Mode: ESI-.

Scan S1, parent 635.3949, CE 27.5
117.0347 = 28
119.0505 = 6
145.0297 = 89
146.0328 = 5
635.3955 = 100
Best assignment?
C39H55O7-; most likely C39H56O7 as [M-H]-. No structure assigned. Estimated probability 0.98.
Assigned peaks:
117.0347 = C8H5O-
119.0505 = C8H7O-
145.0297 = C9H5O2-
635.3955 = C39H55O7- precursor

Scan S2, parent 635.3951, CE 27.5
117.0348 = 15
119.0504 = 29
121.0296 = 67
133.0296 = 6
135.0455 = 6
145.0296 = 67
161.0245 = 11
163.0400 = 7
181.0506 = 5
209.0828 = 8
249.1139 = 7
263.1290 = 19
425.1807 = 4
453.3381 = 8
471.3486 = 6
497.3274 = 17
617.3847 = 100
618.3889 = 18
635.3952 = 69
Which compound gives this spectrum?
C39H55O7-; most likely C39H56O7 as [M-H]-. No structure assigned. Likely class: Prenol lipids. Estimated probability 0.96.
Assigned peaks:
117.0348 = C8H5O-
119.0504 = C8H7O-
121.0296 = C7H5O2-
133.0296 = C8H5O2-
135.0455 = C8H7O2-
145.0296 = C9H5O2-
161.0245 = C9H5O3-
163.0400 = C9H7O3-
181.0506 = C9H9O4-
209.0828 = C11H13O4-
249.1139 = C14H17O4-
263.1290 = C15H19O4-
453.3381 = C30H45O3- loss of C9H10O4
471.3486 = C30H47O4- loss of C9H8O3
497.3274 = C31H45O5- loss of C8H10O2
617.3847 = C39H53O6- loss of H2O
635.3952 = C39H55O7- precursor

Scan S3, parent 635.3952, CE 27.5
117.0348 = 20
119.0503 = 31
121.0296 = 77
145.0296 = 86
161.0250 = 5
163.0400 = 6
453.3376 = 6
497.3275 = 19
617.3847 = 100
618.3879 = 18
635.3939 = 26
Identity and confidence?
C39H55O7-; most likely C39H56O7 as [M-H]-. No structure assigned. Likely class: Prenol lipids. Estimated probability 0.98.
Assigned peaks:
117.0348 = C8H5O-
119.0503 = C8H7O-
121.0296 = C7H5O2-
145.0296 = C9H5O2-
161.0250 = C9H5O3-
163.0400 = C9H7O3-
453.3376 = C30H45O3- loss of C9H10O4
497.3275 = C31H45O5- loss of C8H10O2
617.3847 = C39H53O6- loss of H2O
635.3939 = C39H55O7- precursor

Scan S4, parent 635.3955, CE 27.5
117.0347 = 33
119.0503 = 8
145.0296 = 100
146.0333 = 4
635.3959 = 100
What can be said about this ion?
C39H55O7-; most likely C39H56O7 as [M-H]-. No structure assigned. Estimated probability 0.98.
Assigned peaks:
117.0347 = C8H5O-
119.0503 = C8H7O-
145.0296 = C9H5O2-
635.3959 = C39H55O7- precursor

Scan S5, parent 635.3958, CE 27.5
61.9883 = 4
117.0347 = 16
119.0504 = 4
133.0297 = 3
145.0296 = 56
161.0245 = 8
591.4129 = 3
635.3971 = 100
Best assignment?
C39H55O7-; most likely C39H56O7 as [M-H]-. No structure assigned. Estimated probability 0.96.
Assigned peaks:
117.0347 = C8H5O-
119.0504 = C8H7O-
133.0297 = C8H5O2-
145.0296 = C9H5O2-
161.0245 = C9H5O3-
635.3971 = C39H55O7- precursor

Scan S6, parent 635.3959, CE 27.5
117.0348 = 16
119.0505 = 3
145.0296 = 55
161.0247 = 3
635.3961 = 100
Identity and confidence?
C39H55O7-; most likely C39H56O7 as [M-H]-. No structure assigned. Estimated probability 0.97.
Assigned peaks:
117.0348 = C8H5O-
119.0505 = C8H7O-
145.0296 = C9H5O2-
161.0247 = C9H5O3-
635.3961 = C39H55O7- precursor

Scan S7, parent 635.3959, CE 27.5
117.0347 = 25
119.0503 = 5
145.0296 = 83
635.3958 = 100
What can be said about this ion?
C39H55O7-; most likely C39H56O7 as [M-H]-. No structure assigned. Estimated probability 0.98.
Assigned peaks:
117.0347 = C8H5O-
119.0503 = C8H7O-
145.0296 = C9H5O2-
635.3958 = C39H55O7- precursor

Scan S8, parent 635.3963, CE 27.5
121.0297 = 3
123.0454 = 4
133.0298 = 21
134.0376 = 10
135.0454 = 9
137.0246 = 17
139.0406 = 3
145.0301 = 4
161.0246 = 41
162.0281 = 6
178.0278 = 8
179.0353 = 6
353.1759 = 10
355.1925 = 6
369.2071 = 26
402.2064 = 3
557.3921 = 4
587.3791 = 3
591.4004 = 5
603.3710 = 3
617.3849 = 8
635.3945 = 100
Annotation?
C39H55O7-; most likely C39H56O7 as [M-H]-. No structure assigned. Estimated probability 0.97.
Assigned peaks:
121.0297 = C7H5O2-
123.0454 = C7H7O2-
133.0298 = C8H5O2-
134.0376 = C8H6O2-•
135.0454 = C8H7O2-
137.0246 = C7H5O3-
139.0406 = C7H7O3-
145.0301 = C9H5O2-
161.0246 = C9H5O3-
178.0278 = C9H6O4-•
179.0353 = C9H7O4-
353.1759 = C22H25O4-
355.1925 = C22H27O4-
369.2071 = C23H29O4-
603.3710 = C38H51O6- loss of CH4O
617.3849 = C39H53O6- loss of H2O
635.3945 = C39H55O7- precursor

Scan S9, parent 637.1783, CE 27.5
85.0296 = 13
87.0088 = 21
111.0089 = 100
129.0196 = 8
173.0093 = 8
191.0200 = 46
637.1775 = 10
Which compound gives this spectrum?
C29H33O16-; most likely C29H34O16 as [M-H]-. No structure assigned. Estimated probability 0.86.
Assigned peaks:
85.0296 = C4H5O2-
87.0088 = C3H3O3-
111.0089 = C5H3O3-
129.0196 = C5H5O4-
173.0093 = C6H5O6-
191.0200 = C6H7O7-
637.1775 = C29H33O16- precursor

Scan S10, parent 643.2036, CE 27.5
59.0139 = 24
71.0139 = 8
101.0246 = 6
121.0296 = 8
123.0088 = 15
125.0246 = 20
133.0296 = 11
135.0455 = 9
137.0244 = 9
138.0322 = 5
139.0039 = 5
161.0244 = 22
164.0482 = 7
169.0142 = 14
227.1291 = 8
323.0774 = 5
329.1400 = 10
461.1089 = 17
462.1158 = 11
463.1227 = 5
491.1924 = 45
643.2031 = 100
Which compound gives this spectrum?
C32H35O14-; most likely C32H36O14 as [M-H]-. No structure assigned. Estimated probability 0.95.
Assigned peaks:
59.0139 = C2H3O2-
71.0139 = C3H3O2-
101.0246 = C4H5O3-
121.0296 = C7H5O2-
125.0246 = C6H5O3-
133.0296 = C8H5O2-
135.0455 = C8H7O2-
137.0244 = C7H5O3-
138.0322 = C7H6O3-•
161.0244 = C9H5O3-
164.0482 = C9H8O3-•
169.0142 = C7H5O5-
227.1291 = C12H19O4-
323.0774 = C15H15O8-
329.1400 = C19H21O5-
461.1089 = C22H21O11- loss of C10H14O3
462.1158 = C22H22O11-•
491.1924 = C25H31O10- loss of C7H4O4
643.2031 = C32H35O14- precursor

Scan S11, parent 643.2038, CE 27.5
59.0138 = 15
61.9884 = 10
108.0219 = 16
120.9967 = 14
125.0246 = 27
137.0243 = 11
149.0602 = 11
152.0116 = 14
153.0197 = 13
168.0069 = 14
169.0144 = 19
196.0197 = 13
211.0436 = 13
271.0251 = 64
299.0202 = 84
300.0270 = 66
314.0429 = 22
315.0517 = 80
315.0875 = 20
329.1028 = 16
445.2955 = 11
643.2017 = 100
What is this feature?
The ion is C32H35O14-. Estimated probability 1.00.
Assigned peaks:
59.0138 = C2H3O2-
108.0219 = C6H4O2-•
125.0246 = C6H5O3-
137.0243 = C7H5O3-
149.0602 = C9H9O2-
152.0116 = C7H4O4-•
153.0197 = C7H5O4-
168.0069 = C7H4O5-•
169.0144 = C7H5O5-
300.0270 = C15H8O7-•
314.0429 = C16H10O7-•
315.0517 = C16H11O7-
315.0875 = C17H15O6-
329.1028 = C18H17O6-
643.2017 = C32H35O14- precursor

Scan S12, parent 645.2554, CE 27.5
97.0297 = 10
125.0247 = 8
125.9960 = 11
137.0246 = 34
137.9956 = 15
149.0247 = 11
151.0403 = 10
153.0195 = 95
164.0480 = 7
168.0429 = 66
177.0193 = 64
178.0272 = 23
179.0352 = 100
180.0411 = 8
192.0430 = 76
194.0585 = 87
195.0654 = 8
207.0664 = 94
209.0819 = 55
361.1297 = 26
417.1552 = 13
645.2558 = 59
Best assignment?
C33H41O13-; most likely C33H42O13 as [M-H]-. No structure assigned. Estimated probability 0.96.
Assigned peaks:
97.0297 = C5H5O2-
125.0247 = C6H5O3-
137.0246 = C7H5O3-
149.0247 = C8H5O3-
151.0403 = C8H7O3-
153.0195 = C7H5O4-
168.0429 = C8H8O4-•
177.0193 = C9H5O4-
178.0272 = C9H6O4-•
179.0352 = C9H7O4-
192.0430 = C10H8O4-•
194.0585 = C10H10O4-•
207.0664 = C11H11O4-
209.0819 = C11H13O4-
361.1297 = C19H21O7-
417.1552 = C22H25O8-
645.2558 = C33H41O13- precursor

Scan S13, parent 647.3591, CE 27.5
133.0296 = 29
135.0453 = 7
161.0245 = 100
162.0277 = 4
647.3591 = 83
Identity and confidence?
The ion is C39H51O8-. Estimated probability 1.00.
Assigned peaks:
133.0296 = C8H5O2-
135.0453 = C8H7O2-
161.0245 = C9H5O3-
647.3591 = C39H51O8- precursor

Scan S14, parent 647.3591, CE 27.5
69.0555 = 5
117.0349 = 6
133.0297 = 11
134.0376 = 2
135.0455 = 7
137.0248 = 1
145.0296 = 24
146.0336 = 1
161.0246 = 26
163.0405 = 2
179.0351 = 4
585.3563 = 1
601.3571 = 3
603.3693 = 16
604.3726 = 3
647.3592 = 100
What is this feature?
The ion is C39H51O8-. Estimated probability 1.00.
Assigned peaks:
117.0349 = C8H5O-
133.0297 = C8H5O2-
135.0455 = C8H7O2-
137.0248 = C7H5O3-
145.0296 = C9H5O2-
161.0246 = C9H5O3-
163.0405 = C9H7O3-
179.0351 = C9H7O4-
603.3693 = C38H51O6- loss of CO2
647.3592 = C39H51O8- precursor

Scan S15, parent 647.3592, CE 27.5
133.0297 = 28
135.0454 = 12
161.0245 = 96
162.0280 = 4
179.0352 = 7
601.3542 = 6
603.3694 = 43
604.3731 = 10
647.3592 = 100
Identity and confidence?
The ion is C39H51O8-. Estimated probability 1.00.
Assigned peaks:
133.0297 = C8H5O2-
135.0454 = C8H7O2-
161.0245 = C9H5O3-
179.0352 = C9H7O4-
601.3542 = C38H49O6- loss of CH2O2
603.3694 = C38H51O6- loss of CO2
647.3592 = C39H51O8- precursor

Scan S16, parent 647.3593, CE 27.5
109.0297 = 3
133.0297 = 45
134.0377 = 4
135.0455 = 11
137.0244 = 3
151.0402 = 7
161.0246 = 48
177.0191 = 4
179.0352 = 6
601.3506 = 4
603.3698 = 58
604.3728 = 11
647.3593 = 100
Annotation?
The ion is C39H51O8-. Estimated probability 1.00.
Assigned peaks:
109.0297 = C6H5O2-
133.0297 = C8H5O2-
135.0455 = C8H7O2-
137.0244 = C7H5O3-
151.0402 = C8H7O3-
161.0246 = C9H5O3-
177.0191 = C9H5O4-
179.0352 = C9H7O4-
603.3698 = C38H51O6- loss of CO2
647.3593 = C39H51O8- precursor

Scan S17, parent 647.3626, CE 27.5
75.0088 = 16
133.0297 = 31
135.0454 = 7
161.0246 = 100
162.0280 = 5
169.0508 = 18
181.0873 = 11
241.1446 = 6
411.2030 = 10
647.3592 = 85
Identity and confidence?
The ion is C39H51O8-. Estimated probability 1.00.
Assigned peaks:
75.0088 = C2H3O3-
133.0297 = C8H5O2-
135.0454 = C8H7O2-
161.0246 = C9H5O3-
169.0508 = C8H9O4-
181.0873 = C10H13O3-
241.1446 = C13H21O4-
411.2030 = C21H31O8-
647.3592 = C39H51O8- precursor

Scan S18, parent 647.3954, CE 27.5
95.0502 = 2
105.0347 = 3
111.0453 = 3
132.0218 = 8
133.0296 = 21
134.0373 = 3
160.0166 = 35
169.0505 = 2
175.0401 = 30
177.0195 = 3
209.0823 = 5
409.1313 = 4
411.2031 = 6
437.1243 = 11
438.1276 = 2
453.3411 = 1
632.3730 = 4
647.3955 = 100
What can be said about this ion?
C40H55O7-; most likely C40H56O7 as [M-H]-. No structure assigned. Likely class: Prenol lipids. Estimated probability 0.97.
Possible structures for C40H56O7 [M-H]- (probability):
Eucalyptolic acid, COc1cc(C=CC(=O)OC2C(O)CC3(C)C(CCC4(C)C3CC=C3C5CC(C)(C)CCC5(C(=O)O)CCC34C)C2(C)C)ccc1O, p=7%
COc1ccc(C=CC(=O)OC2C(O)CC3(C)C(CCC4(C)C3CC=C3C5C(C)C(C)CCC5(C(=O)O)CCC34C)C2(C)C)cc1O, p=3%
something else, p=90%
Assigned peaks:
95.0502 = C6H7O-
105.0347 = C7H5O-
111.0453 = C6H7O2-
133.0296 = C8H5O2-
169.0505 = C8H9O4-
175.0401 = C10H7O3-
177.0195 = C9H5O4-
209.0823 = C11H13O4-
632.3730 = C39H52O7-•
647.3955 = C40H55O7- precursor

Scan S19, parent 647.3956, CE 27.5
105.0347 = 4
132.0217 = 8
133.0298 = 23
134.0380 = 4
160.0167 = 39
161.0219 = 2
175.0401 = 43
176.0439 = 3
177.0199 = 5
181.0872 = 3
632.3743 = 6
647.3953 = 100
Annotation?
C40H55O7-; most likely C40H56O7 as [M-H]-. No structure assigned. Likely class: Prenol lipids. Estimated probability 0.99.
Possible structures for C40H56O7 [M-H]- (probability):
Eucalyptolic acid, COc1cc(C=CC(=O)OC2C(O)CC3(C)C(CCC4(C)C3CC=C3C5CC(C)(C)CCC5(C(=O)O)CCC34C)C2(C)C)ccc1O, p=7%
COc1ccc(C=CC(=O)OC2C(O)CC3(C)C(CCC4(C)C3CC=C3C5C(C)C(C)CCC5(C(=O)O)CCC34C)C2(C)C)cc1O, p=3%
something else, p=90%
Assigned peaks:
105.0347 = C7H5O-
133.0298 = C8H5O2-
134.0380 = C8H6O2-•
175.0401 = C10H7O3-
177.0199 = C9H5O4-
181.0872 = C10H13O3-
632.3743 = C39H52O7-•
647.3953 = C40H55O7- precursor

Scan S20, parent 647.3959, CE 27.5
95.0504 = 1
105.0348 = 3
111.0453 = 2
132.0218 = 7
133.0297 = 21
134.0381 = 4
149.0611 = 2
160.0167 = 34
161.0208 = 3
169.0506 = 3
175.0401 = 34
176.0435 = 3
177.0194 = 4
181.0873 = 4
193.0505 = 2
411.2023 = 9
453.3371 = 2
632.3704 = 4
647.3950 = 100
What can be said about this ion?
C40H55O7-; most likely C40H56O7 as [M-H]-. No structure assigned. Likely class: Prenol lipids. Estimated probability 0.98.
Possible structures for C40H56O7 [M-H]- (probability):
Eucalyptolic acid, COc1cc(C=CC(=O)OC2C(O)CC3(C)C(CCC4(C)C3CC=C3C5CC(C)(C)CCC5(C(=O)O)CCC34C)C2(C)C)ccc1O, p=7%
COc1ccc(C=CC(=O)OC2C(O)CC3(C)C(CCC4(C)C3CC=C3C5C(C)C(C)CCC5(C(=O)O)CCC34C)C2(C)C)cc1O, p=3%
something else, p=90%
Assigned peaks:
95.0504 = C6H7O-
105.0348 = C7H5O-
111.0453 = C6H7O2-
133.0297 = C8H5O2-
134.0381 = C8H6O2-•
149.0611 = C9H9O2-
169.0506 = C8H9O4-
175.0401 = C10H7O3-
177.0194 = C9H5O4-
181.0873 = C10H13O3-
193.0505 = C10H9O4-
453.3371 = C30H45O3- loss of C10H10O4
632.3704 = C39H52O7-•
647.3950 = C40H55O7- precursor

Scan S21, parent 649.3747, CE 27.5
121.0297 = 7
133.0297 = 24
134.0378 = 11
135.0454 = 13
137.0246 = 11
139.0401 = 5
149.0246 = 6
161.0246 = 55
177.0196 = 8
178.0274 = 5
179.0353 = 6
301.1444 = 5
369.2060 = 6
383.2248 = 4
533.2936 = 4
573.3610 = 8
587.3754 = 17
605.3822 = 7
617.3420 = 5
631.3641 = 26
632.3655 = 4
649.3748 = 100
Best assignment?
C39H53O8-; most likely C39H54O8 as [M-H]-. No structure assigned. Likely class: Prenol lipids. Estimated probability 0.95.
Assigned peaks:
121.0297 = C7H5O2-
133.0297 = C8H5O2-
134.0378 = C8H6O2-•
135.0454 = C8H7O2-
137.0246 = C7H5O3-
139.0401 = C7H7O3-
149.0246 = C8H5O3-
161.0246 = C9H5O3-
177.0196 = C9H5O4-
179.0353 = C9H7O4-
301.1444 = C18H21O4-
573.3610 = C37H49O5- loss of C2H4O3
587.3754 = C38H51O5- loss of CH2O3
631.3641 = C39H51O7- loss of H2O
649.3748 = C39H53O8- precursor

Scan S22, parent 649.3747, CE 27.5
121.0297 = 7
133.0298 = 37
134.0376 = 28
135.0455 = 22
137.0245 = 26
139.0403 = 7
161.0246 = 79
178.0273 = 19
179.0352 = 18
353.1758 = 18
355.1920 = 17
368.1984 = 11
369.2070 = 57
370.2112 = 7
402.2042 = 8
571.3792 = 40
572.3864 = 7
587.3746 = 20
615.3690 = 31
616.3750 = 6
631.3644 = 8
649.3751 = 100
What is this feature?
C39H53O8-; most likely C39H54O8 as [M-H]-. No structure assigned. Likely class: Prenol lipids. Estimated probability 0.99.
Assigned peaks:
121.0297 = C7H5O2-
133.0298 = C8H5O2-
134.0376 = C8H6O2-•
135.0455 = C8H7O2-
137.0245 = C7H5O3-
139.0403 = C7H7O3-
161.0246 = C9H5O3-
178.0273 = C9H6O4-•
179.0352 = C9H7O4-
353.1758 = C22H25O4-
355.1920 = C22H27O4-
369.2070 = C23H29O4-
402.2042 = C23H30O6-•
571.3792 = C38H51O4- loss of CH2O4
587.3746 = C38H51O5- loss of CH2O3
631.3644 = C39H51O7- loss of H2O
649.3751 = C39H53O8- precursor

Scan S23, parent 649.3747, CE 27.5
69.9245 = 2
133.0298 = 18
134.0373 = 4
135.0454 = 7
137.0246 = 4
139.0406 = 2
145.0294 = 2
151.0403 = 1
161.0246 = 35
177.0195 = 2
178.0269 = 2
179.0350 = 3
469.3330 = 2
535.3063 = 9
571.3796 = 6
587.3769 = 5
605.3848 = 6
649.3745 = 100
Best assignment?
C39H53O8-; most likely C39H54O8 as [M-H]-. No structure assigned. Estimated probability 0.93.
Possible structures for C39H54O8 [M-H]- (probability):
3-trans-Caffeoyltormentic acid, CC1CCC2(C(=O)O)CCC3(C)C(=CCC4C5(C)CC(O)C(OC(=O)C=Cc6ccc(O)c(O)c6)C(C)(C)C5CCC43C)C2C1(C)O, p=11%
CC1CCC2(C(=O)O)CCC3(C)C(=CCC4C5(C)CCC(O)C(C)(COC(=O)C=Cc6ccc(O)c(O)c6)C5CCC43C)C2C1(C)O (in silico), p=6%
something else, p=83%
Assigned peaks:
133.0298 = C8H5O2-
134.0373 = C8H6O2-•
135.0454 = C8H7O2-
137.0246 = C7H5O3-
139.0406 = C7H7O3-
145.0294 = C9H5O2-
151.0403 = C8H7O3-
161.0246 = C9H5O3-
177.0195 = C9H5O4-
179.0350 = C9H7O4-
469.3330 = C30H45O4- loss of C9H8O4
535.3063 = C33H43O6- loss of C6H10O2
571.3796 = C38H51O4- loss of CH2O4
587.3769 = C38H51O5- loss of CH2O3
605.3848 = C38H53O6- loss of CO2
649.3745 = C39H53O8- precursor

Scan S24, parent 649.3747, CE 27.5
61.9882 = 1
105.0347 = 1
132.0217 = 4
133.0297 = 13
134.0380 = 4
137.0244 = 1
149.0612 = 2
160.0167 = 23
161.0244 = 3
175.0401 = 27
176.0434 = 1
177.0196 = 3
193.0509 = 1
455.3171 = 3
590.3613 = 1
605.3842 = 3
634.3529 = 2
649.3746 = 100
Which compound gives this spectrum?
C39H53O8-; most likely C39H54O8 as [M-H]-. No structure assigned. Estimated probability 0.99.
Possible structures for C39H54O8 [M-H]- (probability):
COc1cc(C=CC(=O)OCC2(C)C(O)CCC3(C)C2CCC2(C)C4CCC5(C(=O)O)CCC(C)C(C)(O)C5C4=CCC23)ccc1O, p=7%
COc1cc(C=CC(=O)OCC2(C)C(O)C(O)CC3(C)C4CC=C5C6CC(C)(C)CCC6(C(=O)O)CCC5C4(C)CCC23)ccc1O (in silico), p=4%
COc1cc(C=CC(=O)OC2C(O)CC3(C)C4CC=C5C6CC(C)(C)CCC6(C(=O)O)CCC5C4(C)CCC3C2(C)CO)ccc1O (in silico), p=4%
something else, p=85%
Assigned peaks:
105.0347 = C7H5O-
133.0297 = C8H5O2-
134.0380 = C8H6O2-•
137.0244 = C7H5O3-
149.0612 = C9H9O2-
161.0244 = C9H5O3-
175.0401 = C10H7O3-
177.0196 = C9H5O4-
193.0509 = C10H9O4-
455.3171 = C29H43O4- loss of C10H10O4
605.3842 = C38H53O6- loss of CO2
649.3746 = C39H53O8- precursor

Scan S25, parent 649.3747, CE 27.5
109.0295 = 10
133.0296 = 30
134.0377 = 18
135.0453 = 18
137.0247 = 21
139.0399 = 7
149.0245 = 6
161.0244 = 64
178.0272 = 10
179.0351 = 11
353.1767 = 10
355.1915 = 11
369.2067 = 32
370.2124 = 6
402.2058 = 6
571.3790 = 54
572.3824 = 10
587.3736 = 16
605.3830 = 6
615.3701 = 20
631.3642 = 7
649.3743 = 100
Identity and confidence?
C39H53O8-; most likely C39H54O8 as [M-H]-. No structure assigned. Likely class: Prenol lipids. Estimated probability 0.99.
Assigned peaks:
109.0295 = C6H5O2-
133.0296 = C8H5O2-
134.0377 = C8H6O2-•
135.0453 = C8H7O2-
137.0247 = C7H5O3-
139.0399 = C7H7O3-
149.0245 = C8H5O3-
161.0244 = C9H5O3-
178.0272 = C9H6O4-•
179.0351 = C9H7O4-
353.1767 = C22H25O4-
355.1915 = C22H27O4-
369.2067 = C23H29O4-
571.3790 = C38H51O4- loss of CH2O4
587.3736 = C38H51O5- loss of CH2O3
631.3642 = C39H51O7- loss of H2O
649.3743 = C39H53O8- precursor

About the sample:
Source given for the study: Callistemon rigidus
Acquired on: Q Exactive
Project: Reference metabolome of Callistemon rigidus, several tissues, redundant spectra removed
